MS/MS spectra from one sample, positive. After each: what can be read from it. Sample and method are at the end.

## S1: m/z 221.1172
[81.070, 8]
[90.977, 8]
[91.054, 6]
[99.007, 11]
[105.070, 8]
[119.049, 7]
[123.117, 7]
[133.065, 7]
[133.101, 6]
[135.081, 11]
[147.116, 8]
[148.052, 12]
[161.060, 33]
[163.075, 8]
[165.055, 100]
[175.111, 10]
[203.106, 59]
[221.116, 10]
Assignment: Ion formula C13H17O3+; adduct and structure open. (p = 1.00). Retention 229 s.
Assigned peaks: 221.116 C13H17O3+ (precursor) | 203.106 C13H15O2+ | 175.111 C12H15O+ | 165.055 C9H9O3+ | 163.075 C10H11O2+ | 161.060 C10H9O2+ | 148.052 C9H8O2+• | 147.116 C11H15+ | 135.081 C9H11O+ | 133.101 C10H13+ | 133.065 C9H9O+ | 123.117 C9H15+ | 119.049 C8H7O+ | 105.070 C8H9+ | 99.007 C4H3O3+ | 91.054 C7H7+ | 81.070 C6H9+

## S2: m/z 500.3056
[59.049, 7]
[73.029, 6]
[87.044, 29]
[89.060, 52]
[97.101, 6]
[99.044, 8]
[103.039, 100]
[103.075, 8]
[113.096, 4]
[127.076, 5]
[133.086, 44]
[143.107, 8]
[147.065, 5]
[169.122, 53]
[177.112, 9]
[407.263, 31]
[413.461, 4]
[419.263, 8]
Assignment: C22H46NO11+; most likely C22H42O11 as [M+NH4]+. No structure assigned. Likely class: Carboxylic acids and derivatives. (p = 0.97). Retention 229 s.
Assigned peaks: 419.263 C21H39O8+ | 407.263 C20H39O8+ | 177.112 C8H17O4+ | 169.122 C10H17O2+ | 147.065 C6H11O4+ | 143.107 C8H15O2+ | 133.086 C6H13O3+ | 127.076 C7H11O2+ | 113.096 C7H13O+ | 103.075 C5H11O2+ | 103.039 C4H7O3+ | 99.044 C5H7O2+ | 97.101 C7H13+ | 89.060 C4H9O2+ | 87.044 C4H7O2+ | 73.029 C3H5O2+ | 59.049 C3H7O+

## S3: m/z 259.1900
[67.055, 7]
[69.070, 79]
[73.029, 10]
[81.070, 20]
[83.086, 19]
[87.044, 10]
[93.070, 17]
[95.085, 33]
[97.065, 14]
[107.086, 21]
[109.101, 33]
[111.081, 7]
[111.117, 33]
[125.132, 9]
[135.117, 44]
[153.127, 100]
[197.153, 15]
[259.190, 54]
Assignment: Best ion formula, uncertain: C14H27O4+. (p = 0.54). Retention 237 s.
Assigned peaks: 259.190 C14H27O4+ (precursor) | 197.153 C12H21O2+ | 153.127 C10H17O+ | 135.117 C10H15+ | 125.132 C9H17+ | 111.117 C8H15+ | 111.081 C7H11O+ | 109.101 C8H13+ | 107.086 C8H11+ | 97.065 C6H9O+ | 95.085 C7H11+ | 93.070 C7H9+ | 87.044 C4H7O2+ | 83.086 C6H11+ | 81.070 C6H9+ | 73.029 C3H5O2+ | 69.070 C5H9+ | 67.055 C5H7+

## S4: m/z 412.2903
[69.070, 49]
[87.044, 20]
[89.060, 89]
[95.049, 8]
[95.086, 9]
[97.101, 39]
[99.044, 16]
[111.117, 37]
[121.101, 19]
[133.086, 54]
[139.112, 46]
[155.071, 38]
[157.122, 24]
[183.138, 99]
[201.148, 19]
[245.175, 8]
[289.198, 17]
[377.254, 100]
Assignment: C19H42NO8+; most likely C19H38O8 as [M+NH4]+. No structure assigned. (p = 0.94). Retention 234 s.
Assigned peaks: 377.254 C19H37O7+ | 201.148 C11H21O3+ | 183.138 C11H19O2+ | 157.122 C9H17O2+ | 155.071 C8H11O3+ | 139.112 C9H15O+ | 133.086 C6H13O3+ | 121.101 C9H13+ | 111.117 C8H15+ | 99.044 C5H7O2+ | 97.101 C7H13+ | 95.086 C7H11+ | 95.049 C6H7O+ | 89.060 C4H9O2+ | 87.044 C4H7O2+ | 69.070 C5H9+

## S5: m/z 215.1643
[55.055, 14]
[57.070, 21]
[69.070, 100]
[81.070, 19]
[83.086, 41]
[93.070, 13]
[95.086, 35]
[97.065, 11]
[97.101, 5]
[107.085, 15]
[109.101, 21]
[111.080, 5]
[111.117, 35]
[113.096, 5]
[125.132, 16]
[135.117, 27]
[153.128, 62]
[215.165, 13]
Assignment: Ion formula C12H23O3+; adduct and structure open. (p = 0.99). Retention 231 s.
Assigned peaks: 215.165 C12H23O3+ (precursor) | 153.128 C10H17O+ | 135.117 C10H15+ | 125.132 C9H17+ | 113.096 C7H13O+ | 111.117 C8H15+ | 111.080 C7H11O+ | 109.101 C8H13+ | 107.085 C8H11+ | 97.101 C7H13+ | 97.065 C6H9O+ | 95.086 C7H11+ | 93.070 C7H9+ | 83.086 C6H11+ | 81.070 C6H9+ | 69.070 C5H9+ | 57.070 C4H9+ | 55.055 C4H7+

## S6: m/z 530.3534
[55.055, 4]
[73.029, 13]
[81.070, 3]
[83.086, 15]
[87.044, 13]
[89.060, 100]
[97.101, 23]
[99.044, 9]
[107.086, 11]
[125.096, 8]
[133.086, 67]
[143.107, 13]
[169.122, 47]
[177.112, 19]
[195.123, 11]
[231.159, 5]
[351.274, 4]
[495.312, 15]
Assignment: C24H52NO11+; most likely C24H48O11 as [M+NH4]+. No structure assigned. (p = 0.94). Retention 230 s.
Assigned peaks: 351.274 C18H39O6+ | 231.159 C12H23O4+ | 195.123 C8H19O5+ | 177.112 C8H17O4+ | 169.122 C10H17O2+ | 143.107 C8H15O2+ | 133.086 C6H13O3+ | 125.096 C8H13O+ | 107.086 C8H11+ | 99.044 C5H7O2+ | 97.101 C7H13+ | 89.060 C4H9O2+ | 87.044 C4H7O2+ | 83.086 C6H11+ | 73.029 C3H5O2+ | 55.055 C4H7+

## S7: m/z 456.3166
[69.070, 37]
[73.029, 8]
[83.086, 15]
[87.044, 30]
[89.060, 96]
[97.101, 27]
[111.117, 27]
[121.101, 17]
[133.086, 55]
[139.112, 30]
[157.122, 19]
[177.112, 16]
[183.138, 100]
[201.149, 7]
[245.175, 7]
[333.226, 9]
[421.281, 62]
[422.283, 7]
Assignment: C21H46NO9+; most likely C21H42O9 as [M+NH4]+. No structure assigned. (p = 0.94). Retention 238 s.
Assigned peaks: 421.281 C21H41O8+ | 245.175 C13H25O4+ | 201.149 C11H21O3+ | 183.138 C11H19O2+ | 177.112 C8H17O4+ | 157.122 C9H17O2+ | 139.112 C9H15O+ | 133.086 C6H13O3+ | 121.101 C9H13+ | 111.117 C8H15+ | 97.101 C7H13+ | 89.060 C4H9O2+ | 87.044 C4H7O2+ | 83.086 C6H11+ | 73.029 C3H5O2+ | 69.070 C5H9+
Ranked candidates for C21H42O9 [M+NH4]+: O=C(CCCCCCCCO)OCCOCCOCCOCCOCCOCCO (in silico) (0.07) | O=C(O)CCCCCCCCOCCOCCOCCOCCOCCOCCO (in silico) (0.03) | none of these (0.90)

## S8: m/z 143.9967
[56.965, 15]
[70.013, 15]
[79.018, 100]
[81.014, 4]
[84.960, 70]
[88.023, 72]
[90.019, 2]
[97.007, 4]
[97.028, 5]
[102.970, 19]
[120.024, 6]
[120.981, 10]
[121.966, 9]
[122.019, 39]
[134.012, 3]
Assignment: Unassigned. Retention 235 s.

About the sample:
Species: Homo sapiens
Instrument: Q Exactive
Preparation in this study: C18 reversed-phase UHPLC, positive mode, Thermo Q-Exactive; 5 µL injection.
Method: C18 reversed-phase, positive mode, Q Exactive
Time: 16:00
Title: SEED - - part 1 Jan 2018
